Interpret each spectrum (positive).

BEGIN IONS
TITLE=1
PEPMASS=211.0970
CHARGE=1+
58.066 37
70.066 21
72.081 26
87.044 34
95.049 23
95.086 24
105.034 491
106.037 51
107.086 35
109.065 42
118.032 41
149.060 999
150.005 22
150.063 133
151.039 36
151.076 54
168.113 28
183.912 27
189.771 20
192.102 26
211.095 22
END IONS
Ion C11H15O4+, likely [M+H]+ of C11H14O4; structure open. Likely class: Benzene and substituted derivatives. Confidence 0.97. It comes off at 38 s.
Peaks: 105.034 C7H5O+; 109.065 C7H9O+; 149.060 C9H9O2+ (C2H6O2 lost); 151.076 C9H11O2+ (C2H4O2 lost); 211.095 C11H15O4+ (precursor)
Possible structures for C11H14O4 [M+H]+ (probability): 2-(2-Hydroxyethoxy)ethyl benzoate, O=C(OCCOCCO)c1ccccc1: 0.55; none of these: 0.45

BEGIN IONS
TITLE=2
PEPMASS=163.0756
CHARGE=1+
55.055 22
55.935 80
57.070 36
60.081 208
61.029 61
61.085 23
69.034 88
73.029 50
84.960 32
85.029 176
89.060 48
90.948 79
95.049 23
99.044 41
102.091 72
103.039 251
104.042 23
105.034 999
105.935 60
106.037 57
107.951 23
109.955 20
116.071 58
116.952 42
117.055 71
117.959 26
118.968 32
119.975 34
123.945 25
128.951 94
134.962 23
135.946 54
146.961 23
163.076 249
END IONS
Ion formula C10H11O2+; adduct and structure open. May be an in-source fragment. Confidence 0.98. It comes off at 45 s.
Peaks: 61.029 C2H5O2+; 69.034 C4H5O+ (C6H6O lost); 73.029 C3H5O2+ (C7H6 lost); 85.029 C4H5O2+ (C6H6 lost); 99.044 C5H7O2+ (C5H4 lost); 105.034 C7H5O+ (C3H6O lost); 163.076 C10H11O2+ (precursor)

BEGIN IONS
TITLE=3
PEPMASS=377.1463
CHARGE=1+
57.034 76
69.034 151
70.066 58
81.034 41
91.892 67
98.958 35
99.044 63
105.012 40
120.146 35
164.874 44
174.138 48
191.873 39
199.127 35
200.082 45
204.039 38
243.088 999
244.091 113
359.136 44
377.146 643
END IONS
Tentative: Riboflavin (C17H20N4O6, [M+H]+), Cc1cc2nc3c(=O)[nH]c(=O)nc-3n(CC(O)C(O)C(O)CO)c2cc1C, or a close isomer. (Organoheterocyclic compounds / Pteridines and derivatives). It comes off at 45 s.
Peaks: 57.034 C3H5O+; 69.034 C4H5O+; 81.034 C5H5O+; 99.044 C5H7O2+; 200.082 C11H10N3O+; 243.088 C12H11N4O2+; 359.136 C17H19N4O5+ (H2O lost); 377.146 C17H21N4O6+ (precursor)

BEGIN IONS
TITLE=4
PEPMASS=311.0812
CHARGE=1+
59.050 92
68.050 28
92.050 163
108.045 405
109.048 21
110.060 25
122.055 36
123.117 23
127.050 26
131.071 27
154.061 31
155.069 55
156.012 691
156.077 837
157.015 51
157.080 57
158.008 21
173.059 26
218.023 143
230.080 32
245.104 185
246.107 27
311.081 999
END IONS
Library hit: Sulfadimethoxine; C12H14N4O4S; [M+H]+; COc1cc(NS(=O)(=O)c2ccc(N)cc2)nc(OC)n1. Ambiguous: Sulfadoxine (COc1ncnc(NS(=O)(=O)c2ccc(N)cc2)c1OC) fits too. Class: Benzenoids > Benzene and substituted derivatives. It comes off at 46 s.
Peaks: 92.050 C6H6N+; 108.045 C6H6NO+; 110.060 C6H8NO+; 127.050 C5H7N2O2+; 154.061 C6H8N3O2+; 156.012 C6H6NO2S+; 156.077 C6H10N3O2+; 218.023 C6H8N3O4S+ (C6H7N lost); 245.104 C12H13N4O2+ (H2O2S lost); 311.081 C12H15N4O4S+ (precursor)

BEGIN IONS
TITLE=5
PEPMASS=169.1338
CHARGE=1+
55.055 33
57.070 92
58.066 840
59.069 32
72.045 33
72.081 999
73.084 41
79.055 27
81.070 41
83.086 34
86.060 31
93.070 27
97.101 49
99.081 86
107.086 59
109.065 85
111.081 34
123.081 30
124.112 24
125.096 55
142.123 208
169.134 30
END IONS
Ion C9H17N2O+, likely [M+H]+ of C9H16N2O; structure open. Confidence 0.95. It comes off at 47 s.
Peaks: 57.070 C4H9+; 58.066 C3H8N+; 72.081 C4H10N+ (C5H7NO lost); 81.070 C6H9+ (C3H8N2O lost); 97.101 C7H13+ (C2H4N2O lost); 99.081 C6H11O+ (C3H6N2 lost); 107.086 C8H11+ (CH6N2O lost); 109.065 C7H9O+ (C2H8N2 lost); 125.096 C8H13O+ (CH4N2 lost); 142.123 C8H16NO+ (HCN lost); 169.134 C9H17N2O+ (precursor)

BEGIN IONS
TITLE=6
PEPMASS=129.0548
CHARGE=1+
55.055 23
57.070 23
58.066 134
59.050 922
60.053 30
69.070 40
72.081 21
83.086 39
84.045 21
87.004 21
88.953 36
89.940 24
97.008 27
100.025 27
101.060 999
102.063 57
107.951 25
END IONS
Ion formula C6H9O3+; adduct and structure open. Confidence 1.00. It comes off at 48 s.
Peaks: 59.050 C3H7O+ (C3H2O2 lost); 101.060 C5H9O2+ (CO lost)

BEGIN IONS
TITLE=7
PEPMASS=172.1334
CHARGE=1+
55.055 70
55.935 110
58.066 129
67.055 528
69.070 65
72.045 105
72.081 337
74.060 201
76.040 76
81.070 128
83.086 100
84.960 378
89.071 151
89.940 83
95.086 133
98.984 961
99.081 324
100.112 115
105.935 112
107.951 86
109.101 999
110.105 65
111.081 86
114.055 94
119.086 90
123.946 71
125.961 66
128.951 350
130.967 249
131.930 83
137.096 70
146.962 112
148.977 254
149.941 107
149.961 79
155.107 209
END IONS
Ion formula C9H18NO2+; adduct and structure open. Confidence 1.00. It comes off at 48 s.
Peaks: 55.055 C4H7+; 58.066 C3H8N+; 67.055 C5H7+; 69.070 C5H9+; 72.045 C3H6NO+; 72.081 C4H10N+; 74.060 C3H8NO+ (C6H10O lost); 76.040 C2H6NO2+ (C7H12 lost); 81.070 C6H9+ (C3H9NO2 lost); 83.086 C6H11+ (C3H7NO2 lost); 95.086 C7H11+ (C2H7NO2 lost); 99.081 C6H11O+ (C3H7NO lost); 100.112 C6H14N+ (C3H4O2 lost); 109.101 C8H13+ (CH5NO2 lost); 111.081 C7H11O+ (C2H7NO lost); 114.055 C5H8NO2+ (C4H10 lost); 119.086 C9H11+ (2 H2O + NH3 lost); 137.096 C9H13O+ (H2O + NH3 lost); 155.107 C9H15O2+ (NH3 lost)
Possible structures for C9H17NO2 [M+H]+ (probability): gabapentin, NCC1(CC(=O)O)CCCCC1: 0.22; none of these: 0.78

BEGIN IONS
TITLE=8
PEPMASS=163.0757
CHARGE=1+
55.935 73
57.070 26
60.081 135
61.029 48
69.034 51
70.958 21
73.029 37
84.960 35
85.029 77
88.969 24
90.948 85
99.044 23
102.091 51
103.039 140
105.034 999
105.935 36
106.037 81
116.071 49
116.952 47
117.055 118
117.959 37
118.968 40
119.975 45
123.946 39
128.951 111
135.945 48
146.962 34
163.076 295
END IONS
Ion formula C10H11O2+; adduct and structure open. May be an in-source fragment. Confidence 0.98. It comes off at 66 s.
Peaks: 61.029 C2H5O2+; 69.034 C4H5O+ (C6H6O lost); 85.029 C4H5O2+ (C6H6 lost); 105.034 C7H5O+ (C3H6O lost); 163.076 C10H11O2+ (precursor)

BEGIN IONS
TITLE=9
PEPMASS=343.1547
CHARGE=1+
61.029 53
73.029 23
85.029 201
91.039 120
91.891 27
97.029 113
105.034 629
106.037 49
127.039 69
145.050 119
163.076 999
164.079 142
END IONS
Ion formula C20H23O5+; adduct and structure open. Likely class: Benzene and substituted derivatives. Confidence 1.00. It comes off at 66 s.
Peaks: 61.029 C2H5O2+; 85.029 C4H5O2+; 91.039 C3H7O3+; 97.029 C5H5O2+; 105.034 C7H5O+; 127.039 C6H7O3+; 145.050 C6H9O4+; 163.076 C10H11O2+

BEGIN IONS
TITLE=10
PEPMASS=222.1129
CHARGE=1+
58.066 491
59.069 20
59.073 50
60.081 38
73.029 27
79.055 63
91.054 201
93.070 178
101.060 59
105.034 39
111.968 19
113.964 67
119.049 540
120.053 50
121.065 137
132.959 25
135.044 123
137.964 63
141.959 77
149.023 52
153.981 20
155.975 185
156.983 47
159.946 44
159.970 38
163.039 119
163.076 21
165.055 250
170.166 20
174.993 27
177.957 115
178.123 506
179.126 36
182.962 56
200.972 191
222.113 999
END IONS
Ion formula C12H16NO3+; adduct and structure open. Confidence 1.00. It comes off at 79 s.
Peaks: 58.066 C3H8N+; 60.081 C3H10N+; 73.029 C3H5O2+; 79.055 C6H7+; 91.054 C7H7+; 93.070 C7H9+; 101.060 C5H9O2+; 105.034 C7H5O+; 119.049 C8H7O+; 121.065 C8H9O+; 135.044 C8H7O2+ (C4H9NO lost); 149.023 C8H5O3+ (C4H11N lost); 163.039 C9H7O3+ (C3H9N lost); 165.055 C9H9O3+ (C3H7N lost); 178.123 C11H16NO+ (CO2 lost); 222.113 C12H16NO3+ (precursor)

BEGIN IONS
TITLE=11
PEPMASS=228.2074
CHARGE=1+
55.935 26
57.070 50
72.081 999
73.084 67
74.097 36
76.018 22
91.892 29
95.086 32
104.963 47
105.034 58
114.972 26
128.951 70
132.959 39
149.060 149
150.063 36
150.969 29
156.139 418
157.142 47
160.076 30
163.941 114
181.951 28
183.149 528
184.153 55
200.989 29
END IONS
Ion formula C12H26N3O+; adduct and structure open. Confidence 0.92. It comes off at 105 s.
Peaks: 57.070 C4H9+; 72.081 C4H10N+; 105.034 C7H5O+; 156.139 C9H18NO+ (C3H8N2 lost); 183.149 C10H19N2O+ (C2H7N lost)

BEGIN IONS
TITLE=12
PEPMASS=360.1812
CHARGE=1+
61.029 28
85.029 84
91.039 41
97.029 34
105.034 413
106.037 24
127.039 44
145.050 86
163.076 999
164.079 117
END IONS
Ion formula C20H26NO5+; adduct and structure open. Likely class: Benzene and substituted derivatives. Confidence 0.92. It comes off at 107 s.
Peaks: 85.029 C4H5O2+; 91.039 C3H7O3+; 105.034 C7H5O+; 127.039 C6H7O3+; 145.050 C6H9O4+; 163.076 C10H11O2+

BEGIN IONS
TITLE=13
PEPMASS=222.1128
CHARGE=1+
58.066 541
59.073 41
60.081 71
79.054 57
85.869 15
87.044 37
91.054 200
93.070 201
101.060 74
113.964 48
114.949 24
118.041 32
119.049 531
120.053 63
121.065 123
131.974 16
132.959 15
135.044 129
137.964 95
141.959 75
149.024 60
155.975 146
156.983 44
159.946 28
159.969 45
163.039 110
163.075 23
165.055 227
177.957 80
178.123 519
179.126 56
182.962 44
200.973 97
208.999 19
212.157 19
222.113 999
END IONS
Ion formula C12H16NO3+; adduct and structure open. Confidence 1.00. It comes off at 107 s.
Peaks: 58.066 C3H8N+; 60.081 C3H10N+; 79.054 C6H7+; 87.044 C4H7O2+; 91.054 C7H7+; 93.070 C7H9+; 101.060 C5H9O2+; 119.049 C8H7O+; 121.065 C8H9O+; 135.044 C8H7O2+ (C4H9NO lost); 149.024 C8H5O3+ (C4H11N lost); 163.039 C9H7O3+ (C3H9N lost); 163.075 C10H11O2+ (C2H5NO lost); 165.055 C9H9O3+ (C3H7N lost); 178.123 C11H16NO+ (CO2 lost); 222.113 C12H16NO3+ (precursor)

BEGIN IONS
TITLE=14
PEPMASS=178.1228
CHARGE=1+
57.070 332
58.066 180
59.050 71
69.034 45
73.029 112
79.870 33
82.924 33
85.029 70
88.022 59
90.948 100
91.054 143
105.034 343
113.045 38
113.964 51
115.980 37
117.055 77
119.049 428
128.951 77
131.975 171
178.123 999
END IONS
Ion formula C11H16NO+; adduct and structure open. Confidence 0.98. It comes off at 114 s.
Peaks: 57.070 C4H9+; 58.066 C3H8N+; 59.050 C3H7O+; 69.034 C4H5O+; 91.054 C7H7+ (C4H9NO lost); 105.034 C7H5O+ (C4H11N lost); 119.049 C8H7O+ (C3H9N lost); 178.123 C11H16NO+ (precursor)

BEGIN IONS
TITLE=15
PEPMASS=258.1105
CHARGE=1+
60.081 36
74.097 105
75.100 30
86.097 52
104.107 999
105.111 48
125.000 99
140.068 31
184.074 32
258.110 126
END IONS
[M+H]+, C8H20NO6P, C[N+](C)(C)CCOP(=O)([O-])OCC(O)CO, Glycero-3-phosphocholine [level 2]. Belongs to Lipids and lipid-like molecules > Glycerophospholipids. It comes off at 131 s.
Peaks: 60.081 C3H10N+; 86.097 C5H12N+; 104.107 C5H14NO+; 125.000 C2H6O4P+; 184.074 C5H15NO4P+ (C3H6O2 lost); 258.110 C8H21NO6P+ (precursor)

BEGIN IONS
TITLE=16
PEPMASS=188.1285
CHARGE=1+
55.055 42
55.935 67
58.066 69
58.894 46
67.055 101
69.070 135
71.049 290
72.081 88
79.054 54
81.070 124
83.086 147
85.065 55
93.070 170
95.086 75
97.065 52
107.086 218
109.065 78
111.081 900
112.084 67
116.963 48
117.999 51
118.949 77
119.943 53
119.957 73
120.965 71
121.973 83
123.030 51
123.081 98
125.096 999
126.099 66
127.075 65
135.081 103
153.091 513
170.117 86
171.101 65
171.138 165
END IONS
Ion C9H18NO3+, likely [M+NH4]+ of C9H14O3; structure open. Confidence 0.88. It comes off at 145 s.
Peaks: 55.055 C4H7+; 67.055 C5H7+; 69.070 C5H9+; 71.049 C4H7O+; 79.054 C6H7+; 81.070 C6H9+; 83.086 C6H11+; 85.065 C5H9O+; 93.070 C7H9+ (C2H9NO3 lost); 95.086 C7H11+ (C2H7NO3 lost); 97.065 C6H9O+ (C3H9NO2 lost); 107.086 C8H11+ (CH7NO3 lost); 109.065 C7H9O+ (C2H9NO2 lost); 111.081 C7H11O+ (C2H7NO2 lost); 123.081 C8H11O+ (CH7NO2 lost); 125.096 C8H13O+ (CH5NO2 lost); 127.075 C7H11O2+ (C2H7NO lost); 135.081 C9H11O+ (2 H2O + NH3 lost); 153.091 C9H13O2+ (H2O + NH3 lost); 170.117 C9H16NO2+ (H2O lost); 171.101 C9H15O3+ (NH3 lost)

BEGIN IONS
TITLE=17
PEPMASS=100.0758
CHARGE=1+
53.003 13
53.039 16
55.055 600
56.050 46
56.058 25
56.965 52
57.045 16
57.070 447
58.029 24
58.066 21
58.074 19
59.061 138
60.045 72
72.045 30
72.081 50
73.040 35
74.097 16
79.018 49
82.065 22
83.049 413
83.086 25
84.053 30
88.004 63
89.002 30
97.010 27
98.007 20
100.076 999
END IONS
Ion formula C5H10NO+; adduct and structure open. Confidence 1.00. It comes off at 153 s.
Peaks: 55.055 C4H7+ (CH3NO lost); 56.050 C3H6N+ (C2H4O lost); 57.070 C4H9+ (HNCO lost); 58.029 C2H4NO+ (C3H6 lost); 60.045 C2H6NO+ (C3H4 lost); 72.045 C3H6NO+ (C2H4 lost); 72.081 C4H10N+ (CO lost); 83.049 C5H7O+ (NH3 lost); 100.076 C5H10NO+ (precursor)

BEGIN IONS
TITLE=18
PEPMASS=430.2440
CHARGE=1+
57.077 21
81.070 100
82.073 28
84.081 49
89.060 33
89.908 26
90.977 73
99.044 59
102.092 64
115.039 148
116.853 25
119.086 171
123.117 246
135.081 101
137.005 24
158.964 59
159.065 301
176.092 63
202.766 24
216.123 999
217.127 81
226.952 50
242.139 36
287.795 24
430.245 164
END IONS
Ion C21H36NO8+, likely [M+H]+ of C21H35NO8; structure open. Likely class: Carboxylic acids and derivatives. Confidence 0.96. It comes off at 163 s.
Peaks: 81.070 C6H9+; 84.081 C5H10N+; 99.044 C5H7O2+; 102.092 C5H12NO+; 115.039 C5H7O3+; 119.086 C9H11+; 123.117 C9H15+; 135.081 C9H11O+; 159.065 C7H11O4+; 176.092 C7H14NO4+; 216.123 C10H18NO4+; 430.245 C21H36NO8+ (precursor)
Possible structures for C21H35NO8 [M+H]+ (probability): COC(=O)CCC(=O)OCCN1C(C)(C)CC(OC(=O)CCC(=O)OC)CC1(C)C: 0.57; none of these: 0.43

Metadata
Source: Mus musculus
MS platform: Q Exactive
Preparation in this study: Feces extracted with cold 50% methanol (10 uL per mg), bead homogenized. UHPLC Kinetex C18, water/acetonitrile with 0.1% formic acid, 10 min gradient, Q Exactive, positive ESI, DDA.
Study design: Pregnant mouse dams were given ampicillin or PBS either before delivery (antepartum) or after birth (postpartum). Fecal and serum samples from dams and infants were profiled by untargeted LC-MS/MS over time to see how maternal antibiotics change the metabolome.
Method: C18 positive mode DDA Q Exactive
Title: Maternal Infant Mouse Antibiotics
